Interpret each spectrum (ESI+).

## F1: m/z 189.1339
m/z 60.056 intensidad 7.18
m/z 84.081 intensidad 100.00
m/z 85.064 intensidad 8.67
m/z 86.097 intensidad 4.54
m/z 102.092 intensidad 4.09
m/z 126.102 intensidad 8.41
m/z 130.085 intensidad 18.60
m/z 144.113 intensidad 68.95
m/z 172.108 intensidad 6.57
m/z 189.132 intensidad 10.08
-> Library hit: Homoarginine; C7H16N4O2; [M+H]+; N=C(N)NCCCCC(N)C(=O)O. Belongs to Organic acids and derivatives > Carboxylic acids and derivatives. Retention 3086 s.
Peak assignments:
  84.081 C5H10N+ (loss of C2H7N3O2)
  85.064 C5H9O+ (loss of C2H8N4O)
  86.097 C5H12N+ (loss of C2H5N3O2)
  102.092 C5H12NO+ (loss of C2H5N3O)
  126.102 C6H12N3+ (loss of CH5NO2)
  130.085 C6H12NO2+ (piece *CCCCC(N)C(=O)O)
  144.113 C6H14N3O+ (loss of CH3NO)
  172.108 C7H14N3O2+ (loss of NH3)
  189.132 C7H17N4O2+ precursor

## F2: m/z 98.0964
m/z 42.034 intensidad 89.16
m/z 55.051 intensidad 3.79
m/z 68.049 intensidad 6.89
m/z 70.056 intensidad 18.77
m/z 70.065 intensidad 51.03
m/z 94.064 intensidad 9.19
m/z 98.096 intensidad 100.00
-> Ion formula C6H12N+; adduct and structure open. Retention 3014 s.
Peak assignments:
  42.034 C2H4N+ (loss of C4H8)
  68.049 C4H6N+ (loss of C2H6)
  70.065 C4H8N+ (loss of C2H4)
  98.096 C6H12N+ precursor
Chance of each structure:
  1-methylpiperidin-3-ol, CN1CCCC(O)C1 as [M+H-H2O]+: 10%
  1-methyl-1-azoniabicyclo[3.1.0]hexane, C[N+]12CCCC1C2 as [M]+: 5%
  1-ethyl-3,4-dihydro-2H-pyrrol-1-ium, CC[N+]1=CCCC1 as [M]+: 3%
  other: 82%

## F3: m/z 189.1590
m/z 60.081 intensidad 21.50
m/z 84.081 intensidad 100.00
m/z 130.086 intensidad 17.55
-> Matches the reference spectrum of Nepsilon,nepsilon,nepsilon-trimethyllysine. Formula C9H20N2O2, ion [M+H]+, structure C[N+](C)(C)CCCCC(N)C(=O)[O-]. Retention 3019 s.
Peak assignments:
  60.081 C3H10N+ protonated trimethylamine
  84.081 C5H10N+ (loss of C4H11NO2)
  130.086 C6H12NO2+ (loss of C3H9N)

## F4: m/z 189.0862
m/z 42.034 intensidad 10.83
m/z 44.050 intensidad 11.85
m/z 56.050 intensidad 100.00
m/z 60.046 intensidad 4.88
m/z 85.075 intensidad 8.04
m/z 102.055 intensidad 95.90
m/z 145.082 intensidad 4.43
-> Ion C7H13N2O4+, likely [M+H]+ of C7H12N2O4; structure open. Likely class: Carboxylic acids and derivatives. Retention 2751 s.
Peak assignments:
  42.034 C2H4N+ (loss of C5H9NO4)
  44.050 C2H6N+ (loss of C5H7NO4)
  56.050 C3H6N+ (loss of C4H7NO4)
  85.075 C4H9N2+ (loss of C3H4O4)
  102.055 C4H8NO2+ (loss of C3H5NO2)
Chance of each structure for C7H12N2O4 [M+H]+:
  2-[3-(carboxymethyl)imidazolidin-1-yl]acetic acid, O=C(O)CN1CCN(CC(=O)O)C1: 14%
  other: 86%

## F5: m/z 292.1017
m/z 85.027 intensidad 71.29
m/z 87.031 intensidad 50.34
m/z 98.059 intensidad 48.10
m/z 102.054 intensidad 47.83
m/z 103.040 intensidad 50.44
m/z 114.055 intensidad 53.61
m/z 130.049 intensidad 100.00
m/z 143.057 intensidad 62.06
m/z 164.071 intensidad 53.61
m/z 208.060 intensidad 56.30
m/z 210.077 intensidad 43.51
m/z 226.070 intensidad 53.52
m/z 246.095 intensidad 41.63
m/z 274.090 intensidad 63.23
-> Ion formula C11H18NO8+; adduct and structure open. Retention 3109 s.
Peak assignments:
  85.027 C4H5O2+
  98.059 C5H8NO+ (loss of C6H10O7)
  102.054 C4H8NO2+ (loss of C7H10O6)
  103.040 C7H5N+•
  114.055 C5H8NO2+ (loss of C6H10O6)
  130.049 C5H8NO3+ (loss of C6H10O5)
  164.071 C9H10NO2+ (loss of C2H8O6)
  208.060 C10H10NO4+ (loss of CH8O4)
  210.077 C10H12NO4+ (loss of CH6O4)
  226.070 C10H12NO5+ (loss of CH6O3)
  246.095 C10H16NO6+ (loss of CH2O2)
  274.090 C11H16NO7+ (loss of H2O)

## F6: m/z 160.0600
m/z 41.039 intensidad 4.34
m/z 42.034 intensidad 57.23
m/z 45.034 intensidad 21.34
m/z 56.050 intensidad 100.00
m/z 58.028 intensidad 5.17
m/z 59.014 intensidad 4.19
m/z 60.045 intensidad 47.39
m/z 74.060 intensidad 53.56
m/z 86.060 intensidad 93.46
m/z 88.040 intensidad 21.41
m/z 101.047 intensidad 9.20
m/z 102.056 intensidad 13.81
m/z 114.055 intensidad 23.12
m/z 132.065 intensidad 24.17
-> Ion formula C6H10NO4+; adduct and structure open. Retention 2916 s.
Peak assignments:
  41.039 C3H5+ (loss of C3H5NO4)
  42.034 C2H4N+ (loss of C4H6O4)
  45.034 C2H5O+ (loss of C4H5NO3)
  56.050 C3H6N+ (loss of C3H4O4)
  58.028 C2H4NO+ (loss of C4H6O3)
  59.014 C2H3O2+ (loss of C4H7NO2)
  60.045 C2H6NO+ (loss of C4H4O3)
  74.060 C3H8NO+ (loss of C3H2O3)
  86.060 C4H8NO+ (loss of C2H2O3)
  88.040 C3H6NO2+ (loss of C3H4O2)
  102.056 C4H8NO2+ (loss of C2H2O2)
  114.055 C5H8NO2+ (loss of CH2O2)
  132.065 C5H10NO3+ (loss of CO)

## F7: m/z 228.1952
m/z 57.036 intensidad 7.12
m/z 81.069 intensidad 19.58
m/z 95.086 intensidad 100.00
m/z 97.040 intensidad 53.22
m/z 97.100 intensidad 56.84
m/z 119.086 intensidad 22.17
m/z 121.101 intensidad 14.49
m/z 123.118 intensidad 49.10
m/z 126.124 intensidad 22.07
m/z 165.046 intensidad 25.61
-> Ion formula C13H26NO2+; adduct and structure open. Retention 2955 s.
Peak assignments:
  81.069 C6H9+ (loss of C7H17NO2)
  95.086 C7H11+ (loss of C6H15NO2)
  119.086 C9H11+ (loss of C4H15NO2)
  121.101 C9H13+ (loss of C4H13NO2)
  123.118 C9H15+ (loss of C4H11NO2)

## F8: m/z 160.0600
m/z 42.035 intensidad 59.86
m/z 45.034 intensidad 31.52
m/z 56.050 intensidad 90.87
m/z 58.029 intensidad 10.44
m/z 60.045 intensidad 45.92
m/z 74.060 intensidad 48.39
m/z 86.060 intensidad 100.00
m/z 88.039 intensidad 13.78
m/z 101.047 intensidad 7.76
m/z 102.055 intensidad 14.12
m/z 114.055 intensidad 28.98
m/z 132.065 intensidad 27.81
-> Ion formula C6H10NO4+; adduct and structure open. Likely class: Carboxylic acids and derivatives. Retention 2882 s.
Peak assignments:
  42.035 C2H4N+ (loss of C4H6O4)
  45.034 C2H5O+ (loss of C4H5NO3)
  56.050 C3H6N+ (loss of C3H4O4)
  58.029 C2H4NO+ (loss of C4H6O3)
  60.045 C2H6NO+ (loss of C4H4O3)
  74.060 C3H8NO+ (loss of C3H2O3)
  86.060 C4H8NO+ (loss of C2H2O3)
  88.039 C3H6NO2+ (loss of C3H4O2)
  102.055 C4H8NO2+ (loss of C2H2O2)
  114.055 C5H8NO2+ (loss of CH2O2)
  132.065 C5H10NO3+ (loss of CO)

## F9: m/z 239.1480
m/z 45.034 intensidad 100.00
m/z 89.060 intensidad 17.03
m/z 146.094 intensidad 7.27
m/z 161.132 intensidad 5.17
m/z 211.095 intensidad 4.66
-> Ion C10H23O6+, likely [M+H]+ of C10H22O6; structure open. Retention 3004 s.
Peak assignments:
  45.034 C2H5O+ (loss of C8H18O5)
  89.060 C4H9O2+ (loss of C6H14O4)
Chance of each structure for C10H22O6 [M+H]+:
  pentaethylene glycol, OCCOCCOCCOCCOCCO: 50%
  other: 50%

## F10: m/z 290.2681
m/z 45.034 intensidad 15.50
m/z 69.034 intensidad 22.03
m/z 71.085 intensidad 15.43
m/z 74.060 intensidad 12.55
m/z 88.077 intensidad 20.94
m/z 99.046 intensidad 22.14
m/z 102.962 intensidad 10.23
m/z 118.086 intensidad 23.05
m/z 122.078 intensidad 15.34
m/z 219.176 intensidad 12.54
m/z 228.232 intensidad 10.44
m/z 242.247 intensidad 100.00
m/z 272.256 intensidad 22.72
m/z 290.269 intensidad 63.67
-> Ion C16H36NO3+, likely [M+H]+ of C16H35NO3; structure open. Retention 2640 s.
Peak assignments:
  45.034 C2H5O+
  69.034 C4H5O+
  71.085 C5H11+
  74.060 C3H8NO+
  88.077 C4H10NO+
  118.086 C5H12NO2+ (loss of C11H24O)
  228.232 C14H30NO+ (loss of C2H6O2)
  242.247 C15H32NO+ (loss of CH4O2)
  272.256 C16H34NO2+ (loss of H2O)
  290.269 C16H36NO3+ precursor

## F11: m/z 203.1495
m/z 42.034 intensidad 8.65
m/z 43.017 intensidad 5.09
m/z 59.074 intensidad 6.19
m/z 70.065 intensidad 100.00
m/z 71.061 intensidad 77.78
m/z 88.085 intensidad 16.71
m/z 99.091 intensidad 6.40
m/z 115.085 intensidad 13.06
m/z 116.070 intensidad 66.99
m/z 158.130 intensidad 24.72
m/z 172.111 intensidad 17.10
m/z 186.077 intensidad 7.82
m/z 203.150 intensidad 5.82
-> C8H18N4O2, seen as [M+H]+. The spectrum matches Symmetric dimethylarginine, CN=C(NC)NCCCC(N)C(=O)O (MSI level 2). Retention 2643 s.
Peak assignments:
  70.065 C4H8N+ (loss of C4H11N3O2)
  71.061 C3H7N2+ (loss of C5H12N2O2)
  116.070 C5H10NO2+ (piece *CCCC(N)C(=O)O)
  203.150 C8H19N4O2+ precursor

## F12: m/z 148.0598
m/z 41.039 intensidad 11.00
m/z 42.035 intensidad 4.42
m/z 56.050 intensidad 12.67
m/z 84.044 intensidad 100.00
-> [M+H]+ of C5H9NO4: glutamic acid, NC(CCC(=O)O)C(=O)O. Retention 2667 s.
Peak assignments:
  41.039 C3H5+ (loss of C2H5NO4)
  56.050 C3H6N+ (loss of C2H4O4)
  84.044 C4H6NO+ (loss of CH2O2 + H2O)
Chance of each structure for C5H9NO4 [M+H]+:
  glutamic acid, NC(CCC(=O)O)C(=O)O: 93%
  other: 7%

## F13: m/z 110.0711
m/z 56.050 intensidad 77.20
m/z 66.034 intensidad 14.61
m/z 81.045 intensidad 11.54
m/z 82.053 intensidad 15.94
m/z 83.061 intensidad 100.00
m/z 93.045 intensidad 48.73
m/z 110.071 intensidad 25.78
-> Ion formula C5H8N3+; adduct and structure open. Retention 2649 s.
Peak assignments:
  56.050 C3H6N+ (loss of C2H2N2)
  66.034 C4H4N+ (loss of CH4N2)
  81.045 C4H5N2+ (loss of CH3N)
  83.061 C4H7N2+ (loss of HCN)
  93.045 C5H5N2+ (loss of NH3)
  110.071 C5H8N3+ precursor

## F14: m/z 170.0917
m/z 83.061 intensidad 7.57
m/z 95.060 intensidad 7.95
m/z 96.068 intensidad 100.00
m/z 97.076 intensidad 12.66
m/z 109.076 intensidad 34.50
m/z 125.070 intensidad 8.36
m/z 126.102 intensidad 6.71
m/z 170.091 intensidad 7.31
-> 3-methylhistidine, C7H11N3O2, [M+H]+, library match (level 2). SMILES Cn1cncc1CC(N)C(=O)O. (Organic acids and derivatives > Carboxylic acids and derivatives). Retention 2893 s.
Peak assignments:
  83.061 C4H7N2+ (piece *c1cncn1C)
  95.060 C5H7N2+ (piece *Cc1cncn1C)
  97.076 C5H9N2+ (piece *Cc1cncn1C)
  109.076 C6H9N2+ (loss of CH3NO2)
  125.070 C6H9N2O+ (loss of CH3NO)
  126.102 C6H12N3+ (loss of CO2)
  170.091 C7H12N3O2+ precursor

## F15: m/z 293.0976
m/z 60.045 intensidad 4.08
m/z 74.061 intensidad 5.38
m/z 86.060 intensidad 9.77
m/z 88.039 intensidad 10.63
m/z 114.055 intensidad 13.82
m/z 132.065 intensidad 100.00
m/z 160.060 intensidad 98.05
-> Level 2: EDTA | C10H16N2O8 | [M+H]+ | O=C(O)CN(CCN(CC(=O)O)CC(=O)O)CC(=O)O. Compound class: Organic acids and derivatives > Carboxylic acids and derivatives. Retention 2881 s.
Peak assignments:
  60.045 C2H6NO+
  74.061 C3H8NO+
  86.060 C4H8NO+
  88.039 C3H6NO2+
  114.055 C5H8NO2+ (loss of C5H9NO6)
  132.065 C5H10NO3+ (loss of C5H7NO5)
  160.060 C6H10NO4+ (piece *CCN(CC(=O)O)CC(=O)O)

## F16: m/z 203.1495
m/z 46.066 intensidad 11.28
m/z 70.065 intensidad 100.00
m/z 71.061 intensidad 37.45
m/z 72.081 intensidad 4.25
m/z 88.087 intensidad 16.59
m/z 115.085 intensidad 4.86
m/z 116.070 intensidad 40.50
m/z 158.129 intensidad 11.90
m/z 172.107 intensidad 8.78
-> Ion C8H19N4O2+, likely [M+H]+ of C8H18N4O2; structure open. Retention 2708 s.
Peak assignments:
  46.066 C2H8N+ (loss of C6H11N3O2)
  70.065 C4H8N+ (loss of C4H11N3O2)
  71.061 C3H7N2+ (loss of C5H12N2O2)
  72.081 C4H10N+ (loss of C4H9N3O2)
  88.087 C3H10N3+ (loss of C5H9NO2)
  115.085 C5H11N2O+ (loss of C3H8N2O)
  116.070 C5H10NO2+ (loss of C3H9N3)
  158.129 C7H16N3O+ (loss of CH3NO)
  172.107 C7H14N3O2+ (loss of CH5N)

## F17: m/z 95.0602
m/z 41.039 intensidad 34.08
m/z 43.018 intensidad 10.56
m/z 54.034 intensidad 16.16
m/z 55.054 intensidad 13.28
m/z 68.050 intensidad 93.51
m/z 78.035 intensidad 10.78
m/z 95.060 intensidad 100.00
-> Ion C5H7N2+, likely [M+H]+ of C5H6N2; structure open. Retention 2632 s.
Peak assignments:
  41.039 C3H5+ (loss of C2H2N2)
  54.034 C3H4N+ (loss of C2H3N)
  55.054 C4H7+ (loss of CN2)
  68.050 C4H6N+ (loss of HCN)
  95.060 C5H7N2+ precursor

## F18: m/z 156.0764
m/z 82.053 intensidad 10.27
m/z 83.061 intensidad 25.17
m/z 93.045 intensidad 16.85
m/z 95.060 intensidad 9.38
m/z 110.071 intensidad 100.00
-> [M+H]+, C6H9N3O2, NC(Cc1c[nH]cn1)C(=O)O, histidine [level 2]. (Organic acids and derivatives / Carboxylic acids and derivatives). Retention 2650 s.
Peak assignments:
  83.061 C4H7N2+ (piece *Cc1c[nH]cn1)
  93.045 C5H5N2+ (loss of CH5NO2)
  95.060 C5H7N2+ (loss of CH3NO2)
  110.071 C5H8N3+ histidine immonium

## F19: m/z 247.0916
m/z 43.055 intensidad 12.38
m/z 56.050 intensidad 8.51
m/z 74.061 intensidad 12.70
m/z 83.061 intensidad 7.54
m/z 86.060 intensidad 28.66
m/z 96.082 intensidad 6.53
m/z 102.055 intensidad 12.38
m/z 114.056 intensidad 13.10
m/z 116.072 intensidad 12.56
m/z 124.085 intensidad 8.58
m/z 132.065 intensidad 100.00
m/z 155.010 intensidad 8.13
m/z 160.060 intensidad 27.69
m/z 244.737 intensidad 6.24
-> Ion formula C9H15N2O6+; adduct and structure open. Likely class: Carboxylic acids and derivatives. Retention 2923 s.
Peak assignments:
  43.055 C3H7+
  56.050 C3H6N+ (loss of C6H9NO6)
  74.061 C3H8NO+ (loss of C6H7NO5)
  83.061 C4H7N2+ (loss of C5H8O6)
  86.060 C4H8NO+ (loss of C5H7NO5)
  102.055 C4H8NO2+ (loss of C5H7NO4)
  114.056 C5H8NO2+ (loss of C4H7NO4)
  116.072 C5H10NO2+ (loss of C4H5NO4)
  132.065 C5H10NO3+ (loss of C4H5NO3)
  160.060 C6H10NO4+ (loss of C3H5NO2)
Chance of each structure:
  O=C(O)CN(CO)CCN(CC(=O)O)CC(=O)O as [M+H-H2O]+: 17%
  C=[N+](CCN(CC(=O)O)CC(=O)O)CC(=O)O as [M]+: 6%
  other: 77%

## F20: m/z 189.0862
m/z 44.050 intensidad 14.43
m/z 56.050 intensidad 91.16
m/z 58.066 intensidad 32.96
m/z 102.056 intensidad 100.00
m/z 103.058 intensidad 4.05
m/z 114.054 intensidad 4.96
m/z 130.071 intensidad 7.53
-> Ion formula C7H13N2O4+; adduct and structure open. Likely class: Carboxylic acids and derivatives. Retention 2680 s.
Peak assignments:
  44.050 C2H6N+ (loss of C5H7NO4)
  56.050 C3H6N+ (loss of C4H7NO4)
  58.066 C3H8N+ (loss of C4H5NO4)
  102.056 C4H8NO2+ (loss of C3H5NO2)
  114.054 C5H8NO2+ (loss of C2H5NO2)

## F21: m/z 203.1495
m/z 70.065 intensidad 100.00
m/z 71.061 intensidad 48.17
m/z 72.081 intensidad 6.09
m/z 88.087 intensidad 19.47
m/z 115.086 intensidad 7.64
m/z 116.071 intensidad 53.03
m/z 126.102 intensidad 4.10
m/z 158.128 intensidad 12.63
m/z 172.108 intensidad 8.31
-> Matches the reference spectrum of Symmetric dimethylarginine. Formula C8H18N4O2, ion [M+H]+, structure CN=C(NC)NCCCC(N)C(=O)O. Retention 2677 s.
Peak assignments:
  70.065 C4H8N+ (loss of C4H11N3O2)
  71.061 C3H7N2+ (loss of C5H12N2O2)
  72.081 C4H10N+ (loss of C4H9N3O2)
  88.087 C3H10N3+ (loss of C5H9NO2)
  115.086 C5H11N2O+ (loss of C3H8N2O)
  116.071 C5H10NO2+ (piece *CCCC(N)C(=O)O)
  126.102 C6H12N3+ (loss of C2H7NO2)
  158.128 C7H16N3O+ (loss of CH3NO)
  172.108 C7H14N3O2+ (loss of CH5N)

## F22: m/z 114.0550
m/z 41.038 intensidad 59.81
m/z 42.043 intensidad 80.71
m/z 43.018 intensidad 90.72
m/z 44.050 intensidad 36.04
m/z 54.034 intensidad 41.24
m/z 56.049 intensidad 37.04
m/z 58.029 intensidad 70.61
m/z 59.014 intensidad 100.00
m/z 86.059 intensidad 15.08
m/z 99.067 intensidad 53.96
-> Ion C5H8NO2+, likely [M+H]+ of C5H7NO2; structure open. Retention 2956 s.
Peak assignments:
  41.038 C3H5+ (loss of C2H3NO2)
  43.018 C2H3O+ (loss of C3H5NO)
  44.050 C2H6N+ (loss of C3H2O2)
  54.034 C3H4N+ (loss of C2H4O2)
  56.049 C3H6N+ (loss of C2H2O2)
  58.029 C2H4NO+ (loss of C3H4O)
  59.014 C2H3O2+ (loss of C3H5N)
Chance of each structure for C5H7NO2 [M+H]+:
  2-ethyl-1,3-oxazol-4-ol, CCc1nc(O)co1: 10%
  other: 90%

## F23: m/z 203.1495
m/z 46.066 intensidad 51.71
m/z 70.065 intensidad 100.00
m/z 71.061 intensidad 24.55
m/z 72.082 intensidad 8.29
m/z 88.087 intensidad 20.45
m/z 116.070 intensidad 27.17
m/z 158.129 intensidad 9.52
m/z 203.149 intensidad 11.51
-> Ion C8H19N4O2+, likely [M+H]+ of C8H18N4O2; structure open. Likely class: Carboxylic acids and derivatives. Retention 2741 s.
Peak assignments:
  46.066 C2H8N+ (loss of C6H11N3O2)
  70.065 C4H8N+ (loss of C4H11N3O2)
  71.061 C3H7N2+ (loss of C5H12N2O2)
  72.082 C4H10N+ (loss of C4H9N3O2)
  88.087 C3H10N3+ (loss of C5H9NO2)
  116.070 C5H10NO2+ (loss of C3H9N3)
  158.129 C7H16N3O+ (loss of CH3NO)
  203.149 C8H19N4O2+ precursor

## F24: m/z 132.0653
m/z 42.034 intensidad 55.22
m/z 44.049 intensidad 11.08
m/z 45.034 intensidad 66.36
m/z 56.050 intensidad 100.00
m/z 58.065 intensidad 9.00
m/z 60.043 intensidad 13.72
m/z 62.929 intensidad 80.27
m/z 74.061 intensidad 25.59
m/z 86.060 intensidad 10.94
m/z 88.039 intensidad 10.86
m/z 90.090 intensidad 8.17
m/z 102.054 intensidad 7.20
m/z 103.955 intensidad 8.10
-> Ion formula C5H10NO3+; adduct and structure open. Retention 2882 s.
Peak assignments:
  42.034 C2H4N+ (loss of C3H6O3)
  44.049 C2H6N+ (loss of C3H4O3)
  45.034 C2H5O+ (loss of C3H5NO2)
  56.050 C3H6N+ (loss of C2H4O3)
  58.065 C3H8N+ (loss of C2H2O3)
  60.043 C2H6NO+ (loss of C3H4O2)
  74.061 C3H8NO+ (loss of C2H2O2)
  86.060 C4H8NO+ (loss of CH2O2)
  88.039 C3H6NO2+ (loss of C2H4O)
  102.054 C4H8NO2+ (loss of CH2O)

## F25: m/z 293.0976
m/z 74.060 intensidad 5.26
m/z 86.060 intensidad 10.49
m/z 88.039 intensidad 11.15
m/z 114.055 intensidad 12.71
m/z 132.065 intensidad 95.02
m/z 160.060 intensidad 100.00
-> Level 2: EDTA | C10H16N2O8 | [M+H]+ | O=C(O)CN(CCN(CC(=O)O)CC(=O)O)CC(=O)O. Retention 2914 s.
Peak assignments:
  74.060 C3H8NO+
  86.060 C4H8NO+
  88.039 C3H6NO2+
  114.055 C5H8NO2+ (loss of C5H9NO6)
  132.065 C5H10NO3+ (loss of C5H7NO5)
  160.060 C6H10NO4+ (piece *CCN(CC(=O)O)CC(=O)O)

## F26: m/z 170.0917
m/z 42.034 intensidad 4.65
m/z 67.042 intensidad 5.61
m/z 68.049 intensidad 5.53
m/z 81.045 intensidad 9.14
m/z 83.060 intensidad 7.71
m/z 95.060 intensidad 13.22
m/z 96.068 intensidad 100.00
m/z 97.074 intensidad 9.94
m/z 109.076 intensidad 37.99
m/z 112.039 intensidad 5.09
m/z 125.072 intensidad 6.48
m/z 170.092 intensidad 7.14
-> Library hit: 3-methylhistidine; C7H11N3O2; [M+H]+; Cn1cncc1CC(N)C(=O)O. Retention 2862 s.
Peak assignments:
  68.049 C4H6N+ (loss of C3H6N2O2)
  83.060 C4H7N2+ (piece *c1cncn1C)
  95.060 C5H7N2+ (piece *Cc1cncn1C)
  109.076 C6H9N2+ (loss of CH3NO2)
  170.092 C7H12N3O2+ precursor

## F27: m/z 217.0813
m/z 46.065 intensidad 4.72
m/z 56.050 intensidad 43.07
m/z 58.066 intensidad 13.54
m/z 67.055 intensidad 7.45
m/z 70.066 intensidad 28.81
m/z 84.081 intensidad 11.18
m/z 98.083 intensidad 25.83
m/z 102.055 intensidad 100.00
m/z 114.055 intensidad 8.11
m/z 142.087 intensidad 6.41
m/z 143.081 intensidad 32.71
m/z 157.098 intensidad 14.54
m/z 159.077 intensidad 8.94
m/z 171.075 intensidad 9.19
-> Ion C8H13N2O5+, likely [M+H]+ of C8H12N2O5; structure open. Likely class: Carboxylic acids and derivatives. Retention 2726 s.
Peak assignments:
  46.065 C2H8N+ (loss of C6H5NO5)
  56.050 C3H6N+ (loss of C5H7NO5)
  58.066 C3H8N+ (loss of C5H5NO5)
  67.055 C5H7+ (loss of C3H6N2O5)
  70.066 C4H8N+ (loss of C4H5NO5)
  84.081 C5H10N+ (loss of C3H3NO5)
  102.055 C4H8NO2+ (loss of C4H5NO3)
  114.055 C5H8NO2+ (loss of C3H5NO3)
  142.087 C7H12NO2+ (loss of CHNO3)
  143.081 C6H11N2O2+ (loss of C2H2O3)
  159.077 C6H11N2O3+ (loss of C2H2O2)
  171.075 C7H11N2O3+ (loss of CH2O2)
Chance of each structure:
  2-[4-(carboxymethyl)-3-oxopiperazin-1-yl]acetic acid, O=C(O)CN1CCN(CC(=O)O)C(=O)C1 as [M+H]+: 32%
  Ethylenediaminetriacetic acid, O=C(O)CNCCN(CC(=O)O)CC(=O)O as [M+H-H2O]+: 10%
  other: 58%

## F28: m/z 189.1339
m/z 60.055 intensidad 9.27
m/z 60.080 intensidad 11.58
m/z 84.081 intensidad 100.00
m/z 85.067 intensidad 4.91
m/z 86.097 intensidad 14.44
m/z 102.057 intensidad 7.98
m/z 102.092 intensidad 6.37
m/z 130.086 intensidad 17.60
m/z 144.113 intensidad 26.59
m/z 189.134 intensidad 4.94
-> [M+H]+, C7H16N4O2, NC(=N)NCCCCC(N)C(=O)O, Homoarginine [level 2]. Class: Carboxylic acids and derivatives. Retention 3054 s.
Peak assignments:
  84.081 C5H10N+ (loss of C2H7N3O2)
  86.097 C5H12N+ (loss of C2H5N3O2)
  102.092 C5H12NO+ (loss of C2H5N3O)
  130.086 C6H12NO2+ (piece *CCCCC(N)C(=O)O)
  144.113 C6H14N3O+ (loss of CH3NO)
  189.134 C7H17N4O2+ precursor

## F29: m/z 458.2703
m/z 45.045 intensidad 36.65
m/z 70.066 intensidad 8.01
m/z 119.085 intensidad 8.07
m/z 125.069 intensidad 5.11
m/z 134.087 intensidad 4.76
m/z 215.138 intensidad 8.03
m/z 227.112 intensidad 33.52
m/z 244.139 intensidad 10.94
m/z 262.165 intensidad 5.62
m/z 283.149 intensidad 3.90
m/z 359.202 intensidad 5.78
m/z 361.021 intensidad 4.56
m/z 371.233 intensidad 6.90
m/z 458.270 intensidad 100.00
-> Ion C19H36N7O6+, likely [M+H]+ of C19H35N7O6; structure open. Likely class: Polypeptides. Retention 3046 s.
Peak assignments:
  70.066 C4H8N+
  119.085 C9H11+
  215.138 C10H19N2O3+
  244.139 C9H18N5O3+
  283.149 C11H19N6O3+ (loss of C8H17NO3)
  359.202 C14H27N6O5+ (loss of C5H9NO)
  458.270 C19H36N7O6+ precursor
Chance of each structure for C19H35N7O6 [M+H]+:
  CC(C)C(NC(=O)C1CCCN1C(=O)C(CCCNC(=N)N)NC(=O)C(N)CO)C(=O)O (in silico): 16%
  other: 84%

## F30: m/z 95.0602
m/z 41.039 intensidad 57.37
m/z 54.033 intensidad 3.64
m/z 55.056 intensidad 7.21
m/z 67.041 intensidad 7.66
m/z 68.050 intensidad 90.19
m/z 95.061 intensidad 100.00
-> Ion C5H7N2+, likely [M+H]+ of C5H6N2; structure open. Retention 2662 s.
Peak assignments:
  41.039 C3H5+ (loss of C2H2N2)
  54.033 C3H4N+ (loss of C2H3N)
  68.050 C4H6N+ (loss of HCN)
  95.061 C5H7N2+ precursor

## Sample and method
Organism: Homo sapiens
Mass spectrometer: 6545 Q-TOF LC/MS
Data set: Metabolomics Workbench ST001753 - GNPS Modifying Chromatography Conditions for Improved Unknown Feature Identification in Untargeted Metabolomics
